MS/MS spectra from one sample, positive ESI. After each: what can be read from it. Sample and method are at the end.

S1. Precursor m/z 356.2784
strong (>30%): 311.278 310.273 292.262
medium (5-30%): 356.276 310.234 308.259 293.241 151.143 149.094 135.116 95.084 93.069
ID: Likely formula C20H37NO4 ([M+H]+, ion C20H38NO4+). Estimated probability 0.92. Retention time: 5.0 min.
Chance of each structure for C20H37NO4 [M+H]+: 7% 18-(carboxymethylamino)octadec-9-enoic acid, O=C(O)CCCCCCCC=CCCCCCCCCNCC(=O)O; 6% NC(CCCCCCCCC=CCCCCCCCC(=O)O)C(=O)O (in silico); 87% something else
Assigned peaks: m/z 356.276 precursor; m/z 310.273 C19H36NO2+; m/z 310.234 C18H32NO3+; m/z 292.262 C19H34NO+; m/z 149.094 C10H13O+; m/z 135.116 C10H15+; m/z 95.084 C7H11+; m/z 93.069 C7H9+

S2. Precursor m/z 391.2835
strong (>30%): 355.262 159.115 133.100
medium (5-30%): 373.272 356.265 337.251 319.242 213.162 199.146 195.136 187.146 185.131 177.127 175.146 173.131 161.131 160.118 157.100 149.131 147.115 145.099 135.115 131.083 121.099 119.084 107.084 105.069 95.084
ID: Composition C24H39O4+; not identified further. Likely class: Steroids and steroid derivatives. Estimated probability 1.00. Retention time: 5.0 min.
Assigned peaks: m/z 373.272 C24H37O3+; m/z 355.262 C24H35O2+; m/z 337.251 C24H33O+; m/z 319.242 C24H31+; m/z 213.162 C16H21+; m/z 199.146 C15H19+; m/z 195.136 C12H19O2+; m/z 187.146 C14H19+; m/z 185.131 C14H17+; m/z 177.127 C12H17O+; m/z 175.146 C13H19+; m/z 173.131 C13H17+; m/z 161.131 C12H17+; m/z 159.115 C12H15+; m/z 157.100 C12H13+; m/z 149.131 C11H17+; m/z 147.115 C11H15+; m/z 145.099 C11H13+; m/z 135.115 C10H15+; m/z 133.100 C10H13+; m/z 131.083 C10H11+; m/z 121.099 C9H13+; m/z 119.084 C9H11+; m/z 107.084 C8H11+; m/z 105.069 C8H9+; m/z 95.084 C7H11+

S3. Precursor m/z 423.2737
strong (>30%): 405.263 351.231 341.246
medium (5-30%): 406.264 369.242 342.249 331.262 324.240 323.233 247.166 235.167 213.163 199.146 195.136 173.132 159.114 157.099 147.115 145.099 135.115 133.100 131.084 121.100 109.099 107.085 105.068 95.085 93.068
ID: Level 3: related to the [M+H]+ ion of 12-Ketolithocholic acid, CC(CCC(=O)O)C1CCC2C3CCC4CC(O)CCC4(C)C3CC(=O)C12C, with +O2 (+31.9898 Da). That gives C24H38O6 ([M+H]+). Treat the relationship as a lead only. Retention time: 5.1 min.
Assigned peaks: m/z 405.263 C24H37O5+; m/z 369.242 C24H33O3+; m/z 351.231 C24H31O2+; m/z 341.246 C23H33O2+; m/z 247.166 C16H23O2+; m/z 213.163 C16H21+; m/z 199.146 C15H19+; m/z 195.136 C12H19O2+; m/z 173.132 C13H17+; m/z 159.114 C12H15+; m/z 157.099 C12H13+; m/z 147.115 C11H15+; m/z 145.099 C11H13+; m/z 135.115 C10H15+; m/z 133.100 C10H13+; m/z 131.084 C10H11+; m/z 121.100 C9H13+; m/z 109.099 C8H13+; m/z 107.085 C8H11+; m/z 105.068 C8H9+; m/z 95.085 C7H11+; m/z 93.068 C7H9+

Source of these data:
Species: Mus musculus
Acquired on: maXis
Method: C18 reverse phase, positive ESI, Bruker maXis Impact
Material: feces
Time: day 15
Sex: male
Health: healthy
Extract: 50% methanol
Treatment: Salmonella infection
Title: SEED - Mouse Fecal Samples
Repository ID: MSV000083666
